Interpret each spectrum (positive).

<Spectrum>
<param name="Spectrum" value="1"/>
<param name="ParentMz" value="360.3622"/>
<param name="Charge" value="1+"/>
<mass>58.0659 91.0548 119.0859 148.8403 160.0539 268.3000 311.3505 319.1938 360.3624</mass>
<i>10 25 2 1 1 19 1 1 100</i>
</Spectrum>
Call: Composition C25H46N+; not identified further. Estimated probability 1.00. Observed at 12.0 min.
Assigned peaks: 58.0659 C3H8N+; 91.0548 C7H7+; 119.0859 C9H11+; 268.3000 C18H38N+; 360.3624 C25H46N+ (precursor)

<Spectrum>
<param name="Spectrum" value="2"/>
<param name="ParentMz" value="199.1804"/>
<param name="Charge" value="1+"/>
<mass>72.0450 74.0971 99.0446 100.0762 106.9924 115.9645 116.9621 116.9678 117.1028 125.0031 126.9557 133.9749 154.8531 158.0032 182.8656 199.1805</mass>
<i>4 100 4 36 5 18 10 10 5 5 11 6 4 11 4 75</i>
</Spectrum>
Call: C11H23N2O+; most likely C11H22N2O as [M+H]+. No structure assigned. Class: Organic carbonic acids and derivatives. Estimated probability 0.90. Observed at 12.0 min.
Assigned peaks: 74.0971 C4H12N+; 100.0762 C5H10NO+; 117.1028 C5H13N2O+; 199.1805 C11H23N2O+ (precursor)
Structure candidates for C11H22N2O [M+H]+, most likely first: 3-cyclohexyl-1,1-diethylurea, CCN(CC)C(=O)NC1CCCCC1 0.19; not listed 0.81

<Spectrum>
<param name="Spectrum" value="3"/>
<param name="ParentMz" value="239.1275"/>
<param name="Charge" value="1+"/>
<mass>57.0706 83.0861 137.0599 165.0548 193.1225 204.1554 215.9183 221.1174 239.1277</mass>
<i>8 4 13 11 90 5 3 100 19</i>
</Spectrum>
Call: Composition C13H19O4+; not identified further. Estimated probability 1.00. Observed at 12.1 min.
Assigned peaks: 57.0706 C4H9+; 137.0599 C8H9O2+; 165.0548 C9H9O3+; 193.1225 C12H17O2+; 221.1174 C13H17O3+; 239.1277 C13H19O4+ (precursor)

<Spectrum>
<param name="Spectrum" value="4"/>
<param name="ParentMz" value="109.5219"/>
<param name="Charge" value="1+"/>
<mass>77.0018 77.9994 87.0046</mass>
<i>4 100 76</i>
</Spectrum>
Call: Not annotated. Observed at 12.1 min.

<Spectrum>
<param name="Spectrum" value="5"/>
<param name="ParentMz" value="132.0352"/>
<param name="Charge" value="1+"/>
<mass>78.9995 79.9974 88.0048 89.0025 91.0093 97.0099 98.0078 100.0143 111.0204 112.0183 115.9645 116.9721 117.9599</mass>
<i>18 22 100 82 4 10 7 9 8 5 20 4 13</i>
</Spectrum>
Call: No confident match or formula. Observed at 12.1 min.

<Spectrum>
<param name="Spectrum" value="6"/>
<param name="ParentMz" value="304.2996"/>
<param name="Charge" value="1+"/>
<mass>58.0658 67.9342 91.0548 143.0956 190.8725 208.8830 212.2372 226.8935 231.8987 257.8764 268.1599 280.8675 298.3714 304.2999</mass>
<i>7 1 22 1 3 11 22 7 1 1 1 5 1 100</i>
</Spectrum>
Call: Benzododecinium, CCCCCCCCCCCC[N+](C)(C)Cc1ccccc1 or a close isomer (C21H38N, [M]+). Estimated probability 0.99. Observed at 12.1 min.
Assigned peaks: 58.0658 C3H8N+; 91.0548 C7H7+; 212.2372 C14H30N+; 304.2999 C21H38N+ (precursor)
Structure candidates for C21H38N [M]+, most likely first: Benzododecinium, CCCCCCCCCCCC[N+](C)(C)Cc1ccccc1 0.99; not listed 0.01

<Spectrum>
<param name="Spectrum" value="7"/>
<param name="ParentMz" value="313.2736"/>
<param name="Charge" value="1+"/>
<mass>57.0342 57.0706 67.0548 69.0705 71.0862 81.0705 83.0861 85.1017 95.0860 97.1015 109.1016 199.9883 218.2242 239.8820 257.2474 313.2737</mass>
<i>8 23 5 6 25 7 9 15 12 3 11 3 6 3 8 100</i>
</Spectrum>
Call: Composition C19H37O3+; not identified further. Estimated probability 1.00. Observed at 12.2 min.
Assigned peaks: 57.0342 C3H5O+; 57.0706 C4H9+; 67.0548 C5H7+; 69.0705 C5H9+; 71.0862 C5H11+; 81.0705 C6H9+; 83.0861 C6H11+; 85.1017 C6H13+; 95.0860 C7H11+; 97.1015 C7H13+; 109.1016 C8H13+; 257.2474 C16H33O2+; 313.2737 C19H37O3+ (precursor)

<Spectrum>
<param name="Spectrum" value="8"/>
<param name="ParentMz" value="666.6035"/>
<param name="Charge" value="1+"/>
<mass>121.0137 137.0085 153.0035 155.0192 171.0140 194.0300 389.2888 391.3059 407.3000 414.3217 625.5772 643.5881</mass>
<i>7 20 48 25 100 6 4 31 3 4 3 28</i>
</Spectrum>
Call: No annotation. Observed at 12.3 min.

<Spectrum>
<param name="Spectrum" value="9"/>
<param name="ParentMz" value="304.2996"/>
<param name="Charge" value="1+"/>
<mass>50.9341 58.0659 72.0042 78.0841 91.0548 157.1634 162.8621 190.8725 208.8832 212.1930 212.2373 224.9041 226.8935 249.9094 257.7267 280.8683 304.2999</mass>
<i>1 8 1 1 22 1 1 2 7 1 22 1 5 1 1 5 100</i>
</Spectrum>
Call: Benzododecinium, CCCCCCCCCCCC[N+](C)(C)Cc1ccccc1 or a close isomer (C21H38N, [M]+). Class: Benzene and substituted derivatives. Estimated probability 0.99. Observed at 12.3 min.
Assigned peaks: 58.0659 C3H8N+; 91.0548 C7H7+; 212.2373 C14H30N+; 304.2999 C21H38N+ (precursor)
Structure candidates for C21H38N [M]+, most likely first: Benzododecinium, CCCCCCCCCCCC[N+](C)(C)Cc1ccccc1 0.99; not listed 0.01

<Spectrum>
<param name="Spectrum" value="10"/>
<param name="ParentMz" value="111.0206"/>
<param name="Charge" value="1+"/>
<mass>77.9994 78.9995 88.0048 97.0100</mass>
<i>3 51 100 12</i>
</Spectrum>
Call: No annotation. Observed at 12.3 min.

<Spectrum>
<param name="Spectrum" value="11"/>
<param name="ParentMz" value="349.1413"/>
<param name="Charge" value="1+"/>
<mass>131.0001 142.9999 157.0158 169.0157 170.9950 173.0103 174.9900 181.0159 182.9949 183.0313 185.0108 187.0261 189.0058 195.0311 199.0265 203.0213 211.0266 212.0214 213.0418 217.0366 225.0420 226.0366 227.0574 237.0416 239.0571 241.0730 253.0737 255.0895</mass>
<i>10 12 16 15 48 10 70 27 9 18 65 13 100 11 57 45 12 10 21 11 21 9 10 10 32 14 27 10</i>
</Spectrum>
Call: Unknown. Observed at 12.4 min.

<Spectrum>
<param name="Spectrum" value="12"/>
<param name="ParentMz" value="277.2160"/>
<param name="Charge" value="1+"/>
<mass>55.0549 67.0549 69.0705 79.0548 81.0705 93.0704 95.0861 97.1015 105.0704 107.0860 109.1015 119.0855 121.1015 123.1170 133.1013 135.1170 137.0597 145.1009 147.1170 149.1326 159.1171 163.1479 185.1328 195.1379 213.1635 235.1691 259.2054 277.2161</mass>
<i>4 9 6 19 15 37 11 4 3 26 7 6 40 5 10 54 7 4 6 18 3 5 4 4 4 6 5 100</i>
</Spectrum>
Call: Composition C18H29O2+; not identified further. Estimated probability 1.00. Observed at 12.5 min.
Assigned peaks: 55.0549 C4H7+; 67.0549 C5H7+; 69.0705 C5H9+; 79.0548 C6H7+; 81.0705 C6H9+; 93.0704 C7H9+; 95.0861 C7H11+; 97.1015 C7H13+; 105.0704 C8H9+; 107.0860 C8H11+; 109.1015 C8H13+; 119.0855 C9H11+; 121.1015 C9H13+; 123.1170 C9H15+; 133.1013 C10H13+; 135.1170 C10H15+; 137.0597 C8H9O2+; 145.1009 C11H13+; 147.1170 C11H15+; 149.1326 C11H17+; 159.1171 C12H15+; 163.1479 C12H19+; 195.1379 C12H19O2+; 213.1635 C16H21+; 235.1691 C15H23O2+; 277.2161 C18H29O2+ (precursor)

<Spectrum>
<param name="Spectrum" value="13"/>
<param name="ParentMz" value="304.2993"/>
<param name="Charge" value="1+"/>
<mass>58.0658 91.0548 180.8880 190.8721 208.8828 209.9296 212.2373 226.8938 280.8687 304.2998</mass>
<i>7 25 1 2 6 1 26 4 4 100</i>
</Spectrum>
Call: Benzododecinium, CCCCCCCCCCCC[N+](C)(C)Cc1ccccc1 or a close isomer (C21H38N, [M]+). Class: Benzene and substituted derivatives. Estimated probability 0.93. Observed at 12.5 min.
Assigned peaks: 58.0658 C3H8N+; 91.0548 C7H7+; 212.2373 C14H30N+; 304.2998 C21H38N+ (precursor)
Structure candidates for C21H38N [M]+, most likely first: Benzododecinium, CCCCCCCCCCCC[N+](C)(C)Cc1ccccc1 0.93; not listed 0.07

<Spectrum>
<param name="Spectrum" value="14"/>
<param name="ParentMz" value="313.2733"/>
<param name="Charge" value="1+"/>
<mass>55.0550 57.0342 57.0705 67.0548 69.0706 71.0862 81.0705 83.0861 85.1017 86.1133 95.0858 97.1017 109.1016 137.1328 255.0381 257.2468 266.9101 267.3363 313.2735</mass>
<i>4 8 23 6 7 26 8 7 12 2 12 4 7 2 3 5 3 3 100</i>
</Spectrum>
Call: Composition C19H37O3+; not identified further. Estimated probability 1.00. Observed at 12.5 min.
Assigned peaks: 55.0550 C4H7+; 57.0342 C3H5O+; 57.0705 C4H9+; 67.0548 C5H7+; 69.0706 C5H9+; 71.0862 C5H11+; 81.0705 C6H9+; 83.0861 C6H11+; 85.1017 C6H13+; 95.0858 C7H11+; 97.1017 C7H13+; 109.1016 C8H13+; 137.1328 C10H17+; 313.2735 C19H37O3+ (precursor)

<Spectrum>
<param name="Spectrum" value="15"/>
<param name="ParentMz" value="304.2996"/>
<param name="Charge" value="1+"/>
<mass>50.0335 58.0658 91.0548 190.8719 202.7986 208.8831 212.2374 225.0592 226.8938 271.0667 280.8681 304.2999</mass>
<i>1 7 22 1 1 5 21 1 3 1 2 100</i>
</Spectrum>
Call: Benzododecinium, CCCCCCCCCCCC[N+](C)(C)Cc1ccccc1 or a close isomer (C21H38N, [M]+). Estimated probability 0.93. Observed at 12.7 min.
Assigned peaks: 58.0658 C3H8N+; 91.0548 C7H7+; 212.2374 C14H30N+; 304.2999 C21H38N+ (precursor)
Structure candidates for C21H38N [M]+, most likely first: Benzododecinium, CCCCCCCCCCCC[N+](C)(C)Cc1ccccc1 0.93; not listed 0.07

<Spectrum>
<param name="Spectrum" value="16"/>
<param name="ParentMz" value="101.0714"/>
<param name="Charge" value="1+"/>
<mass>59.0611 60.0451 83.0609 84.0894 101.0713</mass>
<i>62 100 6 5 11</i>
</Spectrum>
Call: Composition C4H9N2O+; not identified further. Estimated probability 0.95. Observed at 12.7 min.
Assigned peaks: 59.0611 C2H7N2+; 60.0451 C2H6NO+; 83.0609 C4H7N2+; 101.0713 C4H9N2O+ (precursor)

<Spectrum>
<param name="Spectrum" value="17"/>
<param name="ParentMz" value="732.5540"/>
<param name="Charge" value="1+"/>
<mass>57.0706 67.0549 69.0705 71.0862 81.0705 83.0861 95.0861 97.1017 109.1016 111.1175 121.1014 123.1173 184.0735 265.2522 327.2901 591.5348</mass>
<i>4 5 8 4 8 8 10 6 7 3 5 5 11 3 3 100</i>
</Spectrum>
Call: Composition C40H79NO8P+; not identified further. Estimated probability 1.00. Observed at 12.7 min.
Assigned peaks: 57.0706 C4H9+; 67.0549 C5H7+; 69.0705 C5H9+; 71.0862 C5H11+; 81.0705 C6H9+; 83.0861 C6H11+; 95.0861 C7H11+; 97.1017 C7H13+; 109.1016 C8H13+; 121.1014 C9H13+; 123.1173 C9H15+; 184.0735 C5H15NO4P+; 591.5348 C38H71O4+

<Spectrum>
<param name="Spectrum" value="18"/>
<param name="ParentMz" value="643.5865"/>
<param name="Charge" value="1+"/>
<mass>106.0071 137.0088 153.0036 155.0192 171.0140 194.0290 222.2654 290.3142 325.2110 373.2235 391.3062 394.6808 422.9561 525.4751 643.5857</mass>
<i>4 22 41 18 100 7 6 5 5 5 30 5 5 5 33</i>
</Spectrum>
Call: Unassigned. Observed at 12.7 min.

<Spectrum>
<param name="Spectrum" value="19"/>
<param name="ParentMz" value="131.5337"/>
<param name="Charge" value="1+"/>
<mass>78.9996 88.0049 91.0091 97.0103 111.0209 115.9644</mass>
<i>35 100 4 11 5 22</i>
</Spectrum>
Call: Unknown. Observed at 12.8 min.

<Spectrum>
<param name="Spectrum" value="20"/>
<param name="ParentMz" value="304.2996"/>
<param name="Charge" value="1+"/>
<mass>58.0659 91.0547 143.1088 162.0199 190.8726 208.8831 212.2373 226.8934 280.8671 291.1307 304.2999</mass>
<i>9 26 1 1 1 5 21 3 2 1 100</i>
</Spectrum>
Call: Benzododecinium, CCCCCCCCCCCC[N+](C)(C)Cc1ccccc1 or a close isomer (C21H38N, [M]+). Estimated probability 0.94. Observed at 12.9 min.
Assigned peaks: 58.0659 C3H8N+; 91.0547 C7H7+; 212.2373 C14H30N+; 304.2999 C21H38N+ (precursor)
Structure candidates for C21H38N [M]+, most likely first: Benzododecinium, CCCCCCCCCCCC[N+](C)(C)Cc1ccccc1 0.94; not listed 0.06

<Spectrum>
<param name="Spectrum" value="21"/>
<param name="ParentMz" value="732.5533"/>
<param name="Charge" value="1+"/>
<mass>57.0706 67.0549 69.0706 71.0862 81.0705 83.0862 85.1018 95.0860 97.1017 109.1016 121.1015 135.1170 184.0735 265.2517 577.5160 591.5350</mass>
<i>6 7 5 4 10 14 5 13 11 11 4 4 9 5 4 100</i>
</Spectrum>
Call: Composition C40H79NO8P+; not identified further. Estimated probability 1.00. Observed at 12.9 min.
Assigned peaks: 57.0706 C4H9+; 67.0549 C5H7+; 69.0706 C5H9+; 81.0705 C6H9+; 83.0862 C6H11+; 85.1018 C6H13+; 95.0860 C7H11+; 97.1017 C7H13+; 109.1016 C8H13+; 121.1015 C9H13+; 184.0735 C5H15NO4P+; 591.5350 C38H71O4+

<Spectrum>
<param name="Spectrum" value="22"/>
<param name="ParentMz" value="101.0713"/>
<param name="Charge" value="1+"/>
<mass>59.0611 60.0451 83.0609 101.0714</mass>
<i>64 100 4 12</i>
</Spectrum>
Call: Composition C4H9N2O+; not identified further. Estimated probability 0.95. Observed at 12.9 min.
Assigned peaks: 59.0611 C2H7N2+; 60.0451 C2H6NO+; 101.0714 C4H9N2O+ (precursor)

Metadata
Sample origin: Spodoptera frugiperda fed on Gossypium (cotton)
Mass spectrometer: Q Exactive
Preparation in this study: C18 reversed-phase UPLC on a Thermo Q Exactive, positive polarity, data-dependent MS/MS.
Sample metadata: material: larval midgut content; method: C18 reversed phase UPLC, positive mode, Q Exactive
Title: Massive Cotton pos gutcontent faeces
